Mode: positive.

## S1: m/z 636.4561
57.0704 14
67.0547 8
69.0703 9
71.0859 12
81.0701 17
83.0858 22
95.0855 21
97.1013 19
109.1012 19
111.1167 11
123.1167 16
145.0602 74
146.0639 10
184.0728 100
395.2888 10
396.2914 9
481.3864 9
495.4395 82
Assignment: Composition C33H67NO8P+; not identified further. Class: Glycerophospholipids. Confidence 1.00. Retention 1358 s.
Peak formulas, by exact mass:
m/z 57.0704 C4H9+
m/z 67.0547 C5H7+
m/z 69.0703 C5H9+
m/z 71.0859 C5H11+
m/z 81.0701 C6H9+
m/z 83.0858 C6H11+
m/z 95.0855 C7H11+
m/z 97.1013 C7H13+
m/z 109.1012 C8H13+
m/z 111.1167 C8H15+
m/z 123.1167 C9H15+
m/z 184.0728 C5H15NO4P+
m/z 481.3864 C29H53O5+
m/z 495.4395 C31H59O4+

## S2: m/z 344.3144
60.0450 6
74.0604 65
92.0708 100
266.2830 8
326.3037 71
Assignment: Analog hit: Thr-C17:0 | CCCCCCCCCCCCCCCCC(=O)NC(C(=O)O)C(C)O | [M+H]+ | delta -27.9949 | -CO. Formula C20H41NO3, [M+H]+. The link is tentative. Retention 1359 s.
Peak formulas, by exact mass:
m/z 74.0604 C3H8NO+
m/z 92.0708 C3H10NO2+
m/z 326.3037 C20H40NO2+

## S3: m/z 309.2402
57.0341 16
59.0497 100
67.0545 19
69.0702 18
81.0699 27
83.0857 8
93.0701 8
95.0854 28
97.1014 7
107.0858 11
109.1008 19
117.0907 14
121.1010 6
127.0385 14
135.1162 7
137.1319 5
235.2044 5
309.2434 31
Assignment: Composition C19H33O3+; not identified further. Confidence 1.00. Retention 1362 s.
Peak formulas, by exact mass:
m/z 57.0341 C3H5O+
m/z 59.0497 C3H7O+
m/z 67.0545 C5H7+
m/z 69.0702 C5H9+
m/z 81.0699 C6H9+
m/z 83.0857 C6H11+
m/z 93.0701 C7H9+
m/z 95.0854 C7H11+
m/z 97.1014 C7H13+
m/z 107.0858 C8H11+
m/z 109.1008 C8H13+
m/z 117.0907 C6H13O2+
m/z 121.1010 C9H13+
m/z 127.0385 C6H7O3+
m/z 135.1162 C10H15+
m/z 137.1319 C10H17+
m/z 235.2044 C16H27O+
m/z 309.2434 precursor

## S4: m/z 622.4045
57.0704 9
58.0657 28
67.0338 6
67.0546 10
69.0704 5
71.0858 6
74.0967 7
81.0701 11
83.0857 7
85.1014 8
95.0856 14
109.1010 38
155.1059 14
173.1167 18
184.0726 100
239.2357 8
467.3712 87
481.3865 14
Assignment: Composition C31H61NO9P+; not identified further. Confidence 0.98. Retention 1373 s.
Peak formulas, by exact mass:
m/z 57.0704 C4H9+
m/z 58.0657 C3H8N+
m/z 67.0546 C5H7+
m/z 69.0704 C5H9+
m/z 71.0858 C5H11+
m/z 74.0967 C4H12N+
m/z 81.0701 C6H9+
m/z 83.0857 C6H11+
m/z 85.1014 C6H13+
m/z 95.0856 C7H11+
m/z 109.1010 C8H13+
m/z 155.1059 C9H15O2+
m/z 173.1167 C9H17O3+
m/z 184.0726 C5H15NO4P+
m/z 239.2357 C16H31O+
m/z 467.3712 C28H51O5+
m/z 481.3865 C29H53O5+

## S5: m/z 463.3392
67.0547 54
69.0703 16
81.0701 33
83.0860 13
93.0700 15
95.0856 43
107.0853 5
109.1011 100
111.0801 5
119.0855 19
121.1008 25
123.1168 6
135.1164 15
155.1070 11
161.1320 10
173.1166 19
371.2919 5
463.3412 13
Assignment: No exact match. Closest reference: 2-[(E)-11-hydroxy-6-(hydroxymethyl)-2,4,8,10-tetramethyldodec-2-enylidene]-4-methylpentanedioic acid, CC(=CC(C)CC(CO)CC(C)CC(C)C(C)O)C=C(CC(C)C(=O)O)C(=O)O ([M+H-H2O]+ 395.2792), shifted by +68.0626 (+C5H8). Ion formula C28H47O5+. The formula is firmer than the structure. Retention 1374 s.
Peak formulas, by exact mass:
m/z 67.0547 C5H7+
m/z 69.0703 C5H9+
m/z 81.0701 C6H9+
m/z 83.0860 C6H11+
m/z 93.0700 C7H9+
m/z 95.0856 C7H11+
m/z 107.0853 C8H11+
m/z 109.1011 C8H13+
m/z 119.0855 C9H11+
m/z 121.1008 C9H13+
m/z 123.1168 C9H15+
m/z 135.1164 C10H15+
m/z 161.1320 C12H17+
m/z 463.3412 precursor

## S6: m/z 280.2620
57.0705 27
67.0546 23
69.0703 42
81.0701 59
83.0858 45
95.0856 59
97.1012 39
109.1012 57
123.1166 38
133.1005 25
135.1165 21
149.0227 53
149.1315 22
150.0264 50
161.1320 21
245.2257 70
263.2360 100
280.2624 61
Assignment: Composition C18H34NO+; not identified further. Possibly formed in the source. Confidence 1.00. Retention 1378 s.
Peak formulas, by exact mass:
m/z 57.0705 C4H9+
m/z 67.0546 C5H7+
m/z 69.0703 C5H9+
m/z 81.0701 C6H9+
m/z 83.0858 C6H11+
m/z 95.0856 C7H11+
m/z 97.1012 C7H13+
m/z 109.1012 C8H13+
m/z 123.1166 C9H15+
m/z 133.1005 C10H13+
m/z 135.1165 C10H15+
m/z 149.1315 C11H17+
m/z 245.2257 C18H29+
m/z 263.2360 C18H31O+
m/z 280.2624 precursor

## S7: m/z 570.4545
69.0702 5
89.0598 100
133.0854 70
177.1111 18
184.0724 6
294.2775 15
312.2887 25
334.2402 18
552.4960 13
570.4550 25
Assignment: Composition C29H64NO9+; not identified further. Confidence 0.97. Retention 1383 s.
Peak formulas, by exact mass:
m/z 69.0702 C5H9+
m/z 89.0598 C4H9O2+
m/z 133.0854 C6H13O3+
m/z 177.1111 C8H17O4+
m/z 312.2887 C19H38NO2+
m/z 570.4550 precursor

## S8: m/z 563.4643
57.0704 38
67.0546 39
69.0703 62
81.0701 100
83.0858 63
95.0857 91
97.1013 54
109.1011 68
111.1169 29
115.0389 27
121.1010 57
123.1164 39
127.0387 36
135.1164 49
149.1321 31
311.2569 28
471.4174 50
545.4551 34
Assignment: Tentative composition C35H63O5+. Confidence 0.79. Retention 1390 s.
Peak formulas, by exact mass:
m/z 57.0704 C4H9+
m/z 67.0546 C5H7+
m/z 69.0703 C5H9+
m/z 81.0701 C6H9+
m/z 83.0858 C6H11+
m/z 95.0857 C7H11+
m/z 97.1013 C7H13+
m/z 109.1011 C8H13+
m/z 111.1169 C8H15+
m/z 115.0389 C5H7O3+
m/z 121.1010 C9H13+
m/z 123.1164 C9H15+
m/z 127.0387 C6H7O3+
m/z 135.1164 C10H15+
m/z 149.1321 C11H17+
m/z 311.2569 C19H35O3+
m/z 471.4174 C32H55O2+
m/z 545.4551 C35H61O4+

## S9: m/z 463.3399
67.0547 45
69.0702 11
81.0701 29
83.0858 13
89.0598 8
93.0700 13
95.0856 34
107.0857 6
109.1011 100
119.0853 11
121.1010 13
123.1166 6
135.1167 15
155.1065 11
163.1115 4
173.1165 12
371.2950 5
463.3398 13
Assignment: Composition C28H47O5+; not identified further. Confidence 0.93. Retention 1397 s.
Peak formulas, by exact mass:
m/z 67.0547 C5H7+
m/z 69.0702 C5H9+
m/z 81.0701 C6H9+
m/z 83.0858 C6H11+
m/z 93.0700 C7H9+
m/z 95.0856 C7H11+
m/z 107.0857 C8H11+
m/z 109.1011 C8H13+
m/z 119.0853 C9H11+
m/z 121.1010 C9H13+
m/z 123.1166 C9H15+
m/z 135.1167 C10H15+
m/z 155.1065 C9H15O2+
m/z 163.1115 C11H15O+
m/z 173.1165 C9H17O3+
m/z 371.2950 C25H39O2+
m/z 463.3398 precursor

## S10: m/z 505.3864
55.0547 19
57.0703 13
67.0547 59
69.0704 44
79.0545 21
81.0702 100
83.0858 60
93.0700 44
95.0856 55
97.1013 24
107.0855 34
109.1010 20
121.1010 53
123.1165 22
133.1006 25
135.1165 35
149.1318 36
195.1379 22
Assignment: Composition C31H53O5+; not identified further. Confidence 0.93. Retention 1402 s.
Peak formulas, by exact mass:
m/z 55.0547 C4H7+
m/z 57.0703 C4H9+
m/z 67.0547 C5H7+
m/z 69.0704 C5H9+
m/z 79.0545 C6H7+
m/z 81.0702 C6H9+
m/z 83.0858 C6H11+
m/z 93.0700 C7H9+
m/z 95.0856 C7H11+
m/z 97.1013 C7H13+
m/z 107.0855 C8H11+
m/z 109.1010 C8H13+
m/z 121.1010 C9H13+
m/z 123.1165 C9H15+
m/z 133.1006 C10H13+
m/z 135.1165 C10H15+
m/z 149.1318 C11H17+
m/z 195.1379 C12H19O2+

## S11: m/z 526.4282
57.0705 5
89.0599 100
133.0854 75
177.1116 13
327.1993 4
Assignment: Likely formula C27H56O8 ([M+NH4]+, ion C27H60NO8+). Confidence 0.96. Retention 1403 s.
Peak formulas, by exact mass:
m/z 57.0705 C4H9+
Possible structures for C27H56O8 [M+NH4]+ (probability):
CCCCCCCCCCCCCOCCOCCOCCOCCOCCOCCOCCO, p=0.19
CCCCCCCCCCCC(C)OCCOCCOCCOCCOCCOCCOCCO (in silico), p=0.10
none of these, p=0.71

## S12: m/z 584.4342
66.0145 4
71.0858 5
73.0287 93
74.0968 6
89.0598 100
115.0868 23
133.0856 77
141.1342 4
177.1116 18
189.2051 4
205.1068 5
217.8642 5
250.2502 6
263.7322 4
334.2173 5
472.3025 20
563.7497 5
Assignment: Composition C29H62NO10+; not identified further. Confidence 0.94. Retention 1404 s.
Peak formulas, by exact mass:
m/z 71.0858 C5H11+
m/z 73.0287 C3H5O2+
m/z 89.0598 C4H9O2+
m/z 133.0856 C6H13O3+
m/z 177.1116 C8H17O4+
m/z 205.1068 C9H17O5+

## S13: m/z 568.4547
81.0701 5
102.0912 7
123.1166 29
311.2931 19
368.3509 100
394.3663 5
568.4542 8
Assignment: Composition C33H62NO6+; not identified further. Class: Fatty Acyls. Confidence 0.99. Retention 1406 s.
Peak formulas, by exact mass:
m/z 81.0701 C6H9+
m/z 102.0912 C5H12NO+
m/z 123.1166 C9H15+
m/z 311.2931 C20H39O2+
m/z 368.3509 C23H46NO2+
m/z 394.3663 C25H48NO2+
m/z 568.4542 precursor

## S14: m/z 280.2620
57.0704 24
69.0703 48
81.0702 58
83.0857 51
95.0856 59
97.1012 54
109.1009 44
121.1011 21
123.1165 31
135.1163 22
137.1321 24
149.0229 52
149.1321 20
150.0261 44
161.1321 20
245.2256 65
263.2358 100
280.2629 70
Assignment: Composition C18H34NO+; not identified further. Possibly formed in the source. Confidence 1.00. Retention 1409 s.
Peak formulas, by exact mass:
m/z 57.0704 C4H9+
m/z 69.0703 C5H9+
m/z 81.0702 C6H9+
m/z 83.0857 C6H11+
m/z 95.0856 C7H11+
m/z 97.1012 C7H13+
m/z 109.1009 C8H13+
m/z 121.1011 C9H13+
m/z 123.1165 C9H15+
m/z 135.1163 C10H15+
m/z 137.1321 C10H17+
m/z 149.1321 C11H17+
m/z 245.2256 C18H29+
m/z 263.2358 C18H31O+
m/z 280.2629 precursor

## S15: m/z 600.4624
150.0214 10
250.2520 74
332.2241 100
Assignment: Composition C34H66NO5S+; not identified further. Confidence 0.91. Retention 1411 s.
Peak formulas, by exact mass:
m/z 150.0214 C4H8NO3S+
m/z 250.2520 C17H32N+
m/z 332.2241 C17H34NO3S+
Possible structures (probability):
Flavocristamide A, CC(C)CCCCCCCCCC=CC(O)C(CS(=O)(=O)O)NC(=O)CC(O)CCCCCCCCCCCC(C)C as [M+H-H2O]+, p=0.19
CCCCCCCC=CCCCCCCCC(=O)NC(CS(=O)(=O)O)C(O)C=CCCCCCCCCCCCC as [M+H]+, p=0.05
none of these, p=0.76

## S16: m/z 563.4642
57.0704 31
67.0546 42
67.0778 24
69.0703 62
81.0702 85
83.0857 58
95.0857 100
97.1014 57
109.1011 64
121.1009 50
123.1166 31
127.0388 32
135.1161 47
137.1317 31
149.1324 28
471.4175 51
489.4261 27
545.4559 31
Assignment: Tentative composition C35H63O5+. Confidence 0.79. Retention 1411 s.
Peak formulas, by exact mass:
m/z 57.0704 C4H9+
m/z 67.0546 C5H7+
m/z 69.0703 C5H9+
m/z 81.0702 C6H9+
m/z 83.0857 C6H11+
m/z 95.0857 C7H11+
m/z 97.1014 C7H13+
m/z 109.1011 C8H13+
m/z 121.1009 C9H13+
m/z 123.1166 C9H15+
m/z 127.0388 C6H7O3+
m/z 135.1161 C10H15+
m/z 137.1317 C10H17+
m/z 149.1324 C11H17+
m/z 471.4175 C32H55O2+
m/z 545.4559 C35H61O4+

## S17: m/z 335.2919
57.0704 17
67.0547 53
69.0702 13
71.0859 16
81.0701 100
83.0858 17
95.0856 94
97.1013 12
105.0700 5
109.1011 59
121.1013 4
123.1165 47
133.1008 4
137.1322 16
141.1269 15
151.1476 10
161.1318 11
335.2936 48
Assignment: Composition C22H39O2+; not identified further. Confidence 1.00. Retention 1412 s.
Peak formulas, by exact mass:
m/z 57.0704 C4H9+
m/z 67.0547 C5H7+
m/z 69.0702 C5H9+
m/z 71.0859 C5H11+
m/z 81.0701 C6H9+
m/z 83.0858 C6H11+
m/z 95.0856 C7H11+
m/z 97.1013 C7H13+
m/z 105.0700 C8H9+
m/z 109.1011 C8H13+
m/z 121.1013 C9H13+
m/z 123.1165 C9H15+
m/z 133.1008 C10H13+
m/z 137.1322 C10H17+
m/z 141.1269 C9H17O+
m/z 151.1476 C11H19+
m/z 161.1318 C12H17+
m/z 335.2936 precursor

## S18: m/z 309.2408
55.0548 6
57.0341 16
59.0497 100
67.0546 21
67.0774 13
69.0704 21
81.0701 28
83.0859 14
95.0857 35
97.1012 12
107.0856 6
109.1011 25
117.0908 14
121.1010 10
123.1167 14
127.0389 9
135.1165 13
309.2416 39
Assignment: Composition C19H33O3+; not identified further. Confidence 1.00. Retention 1418 s.
Peak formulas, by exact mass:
m/z 55.0548 C4H7+
m/z 57.0341 C3H5O+
m/z 59.0497 C3H7O+
m/z 67.0546 C5H7+
m/z 69.0704 C5H9+
m/z 81.0701 C6H9+
m/z 83.0859 C6H11+
m/z 95.0857 C7H11+
m/z 97.1012 C7H13+
m/z 107.0856 C8H11+
m/z 109.1011 C8H13+
m/z 117.0908 C6H13O2+
m/z 121.1010 C9H13+
m/z 123.1167 C9H15+
m/z 127.0389 C6H7O3+
m/z 135.1165 C10H15+
m/z 309.2416 precursor

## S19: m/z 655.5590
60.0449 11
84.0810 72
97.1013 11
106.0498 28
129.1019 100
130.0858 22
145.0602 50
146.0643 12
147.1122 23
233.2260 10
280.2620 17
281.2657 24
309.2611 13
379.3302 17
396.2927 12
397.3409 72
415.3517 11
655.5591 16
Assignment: Likely formula C38H74N2O6 ([M+H]+, ion C38H75N2O6+). Confidence 0.95. Retention 1436 s.
Peak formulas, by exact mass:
m/z 60.0449 C2H6NO+
m/z 84.0810 C5H10N+
m/z 97.1013 C7H13+
m/z 106.0498 C3H8NO3+
m/z 129.1019 C6H13N2O+
m/z 130.0858 C6H12NO2+
m/z 145.0602 C5H9N2O3+
m/z 147.1122 C6H15N2O2+
m/z 233.2260 C17H29+
m/z 280.2620 C18H34NO+
m/z 379.3302 C23H43N2O2+
m/z 397.3409 C23H45N2O3+
m/z 415.3517 C23H47N2O4+
m/z 655.5591 precursor

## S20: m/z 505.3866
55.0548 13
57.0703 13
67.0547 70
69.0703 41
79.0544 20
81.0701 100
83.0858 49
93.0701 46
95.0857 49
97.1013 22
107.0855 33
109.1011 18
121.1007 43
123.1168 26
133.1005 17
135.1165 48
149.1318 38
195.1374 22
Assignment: Composition C31H53O5+; not identified further. Class: Glycerolipids. Confidence 0.93. Retention 1446 s.
Peak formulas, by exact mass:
m/z 55.0548 C4H7+
m/z 57.0703 C4H9+
m/z 67.0547 C5H7+
m/z 69.0703 C5H9+
m/z 79.0544 C6H7+
m/z 81.0701 C6H9+
m/z 83.0858 C6H11+
m/z 93.0701 C7H9+
m/z 95.0857 C7H11+
m/z 97.1013 C7H13+
m/z 107.0855 C8H11+
m/z 109.1011 C8H13+
m/z 121.1007 C9H13+
m/z 123.1168 C9H15+
m/z 133.1005 C10H13+
m/z 135.1165 C10H15+
m/z 149.1318 C11H17+
m/z 195.1374 C12H19O2+

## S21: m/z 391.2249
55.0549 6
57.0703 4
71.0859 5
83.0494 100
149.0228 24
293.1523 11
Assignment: Tentative composition C26H31O3+. Confidence 0.51. Retention 1459 s.
Peak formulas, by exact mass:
m/z 55.0549 C4H7+
m/z 57.0703 C4H9+
m/z 71.0859 C5H11+
m/z 83.0494 C5H7O+
m/z 149.0228 C8H5O3+
m/z 293.1523 C20H21O2+

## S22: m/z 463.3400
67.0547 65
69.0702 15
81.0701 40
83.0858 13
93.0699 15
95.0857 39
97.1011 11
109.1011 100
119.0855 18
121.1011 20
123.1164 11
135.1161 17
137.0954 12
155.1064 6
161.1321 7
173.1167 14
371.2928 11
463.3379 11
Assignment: Level 3: related to the [M+H-H2O]+ ion of 2-[(E)-11-hydroxy-6-(hydroxymethyl)-2,4,8,10-tetramethyldodec-2-enylidene]-4-methylpentanedioic acid, CC(=CC(C)CC(CO)CC(C)CC(C)C(C)O)C=C(CC(C)C(=O)O)C(=O)O, with +C5H8 (+68.0626 Da). Ion formula C28H47O5+. The formula is firmer than the structure. Retention 1459 s.
Peak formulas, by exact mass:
m/z 67.0547 C5H7+
m/z 69.0702 C5H9+
m/z 81.0701 C6H9+
m/z 83.0858 C6H11+
m/z 93.0699 C7H9+
m/z 95.0857 C7H11+
m/z 109.1011 C8H13+
m/z 119.0855 C9H11+
m/z 121.1011 C9H13+
m/z 123.1164 C9H15+
m/z 135.1161 C10H15+
m/z 161.1321 C12H17+
m/z 463.3379 precursor

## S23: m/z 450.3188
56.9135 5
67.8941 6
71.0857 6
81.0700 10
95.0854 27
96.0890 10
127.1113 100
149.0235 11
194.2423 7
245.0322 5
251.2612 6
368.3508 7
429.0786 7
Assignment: Composition C26H44NO5+; not identified further. Confidence 0.90. Retention 1460 s.
Peak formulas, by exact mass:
m/z 71.0857 C5H11+
m/z 81.0700 C6H9+
m/z 95.0854 C7H11+
m/z 127.1113 C8H15O+
m/z 149.0235 C8H5O3+

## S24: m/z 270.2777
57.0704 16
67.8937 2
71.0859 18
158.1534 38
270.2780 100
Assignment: Likely formula C17H35NO ([M+H]+, ion C17H36NO+). Confidence 0.97. Retention 1478 s.
Peak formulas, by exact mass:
m/z 57.0704 C4H9+
m/z 71.0859 C5H11+
m/z 158.1534 C9H20NO+
m/z 270.2780 precursor
Possible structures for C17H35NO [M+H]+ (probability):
N,N-bis(2-ethylhexyl)formamide, CCCCC(CC)CN(C=O)CC(CC)CCCC, p=0.28
N,N-dioctylformamide, CCCCCCCCN(C=O)CCCCCCCC, p=0.06
N-octylnonanamide, CCCCCCCCNC(=O)CCCCCCCC, p=0.04
none of these, p=0.62

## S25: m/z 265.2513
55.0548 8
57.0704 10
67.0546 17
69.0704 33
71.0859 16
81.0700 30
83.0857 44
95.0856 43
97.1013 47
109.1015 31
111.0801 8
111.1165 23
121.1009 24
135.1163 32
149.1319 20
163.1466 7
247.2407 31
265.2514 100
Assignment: Composition C18H33O+; not identified further. Confidence 1.00. Retention 1495 s.
Peak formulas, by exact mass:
m/z 55.0548 C4H7+
m/z 57.0704 C4H9+
m/z 67.0546 C5H7+
m/z 69.0704 C5H9+
m/z 71.0859 C5H11+
m/z 81.0700 C6H9+
m/z 83.0857 C6H11+
m/z 95.0856 C7H11+
m/z 97.1013 C7H13+
m/z 109.1015 C8H13+
m/z 111.0801 C7H11O+
m/z 111.1165 C8H15+
m/z 121.1009 C9H13+
m/z 135.1163 C10H15+
m/z 149.1319 C11H17+
m/z 247.2407 C18H31+
m/z 265.2514 precursor

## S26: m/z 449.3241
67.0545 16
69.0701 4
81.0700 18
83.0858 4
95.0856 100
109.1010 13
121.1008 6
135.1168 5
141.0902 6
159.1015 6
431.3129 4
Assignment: Tentative composition C27H45O5+. Confidence 0.64. Retention 1502 s.
Peak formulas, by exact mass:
m/z 67.0545 C5H7+
m/z 69.0701 C5H9+
m/z 81.0700 C6H9+
m/z 83.0858 C6H11+
m/z 95.0856 C7H11+
m/z 109.1010 C8H13+
m/z 121.1008 C9H13+
m/z 135.1168 C10H15+
m/z 141.0902 C8H13O2+
m/z 159.1015 C8H15O3+

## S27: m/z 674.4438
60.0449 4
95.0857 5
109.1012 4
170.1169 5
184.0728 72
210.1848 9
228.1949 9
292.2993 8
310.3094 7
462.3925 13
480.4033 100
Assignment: Unassigned. Retention 1517 s.

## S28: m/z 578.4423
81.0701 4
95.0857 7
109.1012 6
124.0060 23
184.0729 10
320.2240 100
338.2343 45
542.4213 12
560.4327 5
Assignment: Likely formula C31H63NO6S ([M+H]+, ion C31H64NO6S+). Class: Fatty Acyls. Confidence 0.99. Retention 1517 s.
Peak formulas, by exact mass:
m/z 81.0701 C6H9+
m/z 95.0857 C7H11+
m/z 109.1012 C8H13+
m/z 124.0060 C2H6NO3S+
m/z 320.2240 C16H34NO3S+
m/z 338.2343 C16H36NO4S+
m/z 542.4213 C31H60NO4S+
m/z 560.4327 C31H62NO5S+
Possible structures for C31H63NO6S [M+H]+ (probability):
CCCCCCCCCCCCCC(O)C(=O)NC(CS(=O)(=O)O)C(O)CCCCCCCCCCCCC, p=0.12
CC(C)CCCCCCCCCCC(O)C(=O)NC(CS(=O)(=O)O)C(O)CCCCCCCCCCC(C)C (in silico), p=0.08
none of these, p=0.80

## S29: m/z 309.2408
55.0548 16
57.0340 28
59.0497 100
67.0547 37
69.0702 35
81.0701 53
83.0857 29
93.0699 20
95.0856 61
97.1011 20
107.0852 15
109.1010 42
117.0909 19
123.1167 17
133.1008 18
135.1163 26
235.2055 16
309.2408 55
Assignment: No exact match. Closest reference: MG 18:1 ([M+H-H2O]+ 339.2894), shifted by -30.0470 (-C2H6). That gives C19H33O3+. The link is tentative. Retention 1533 s.
Peak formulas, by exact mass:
m/z 55.0548 C4H7+
m/z 57.0340 C3H5O+
m/z 67.0547 C5H7+
m/z 69.0702 C5H9+
m/z 81.0701 C6H9+
m/z 83.0857 C6H11+
m/z 93.0699 C7H9+
m/z 95.0856 C7H11+
m/z 97.1011 C7H13+
m/z 107.0852 C8H11+
m/z 109.1010 C8H13+
m/z 123.1167 C9H15+
m/z 133.1008 C10H13+
m/z 135.1163 C10H15+
m/z 235.2055 C16H27O+
m/z 309.2408 precursor

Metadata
Organism or sample type: Planococcus maritimus
MS platform: Q Exactive Plus
Preparation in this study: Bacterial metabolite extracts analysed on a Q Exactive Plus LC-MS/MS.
Study design: Metabolite extracts of marine bacterial isolates from the Wadden Sea were submitted as reference data for microbeMASST. Each run is a different bacterial isolate, with no treatment comparison.
Run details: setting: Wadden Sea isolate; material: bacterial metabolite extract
Project: microbeMASST submission MPI Bremen
Accession: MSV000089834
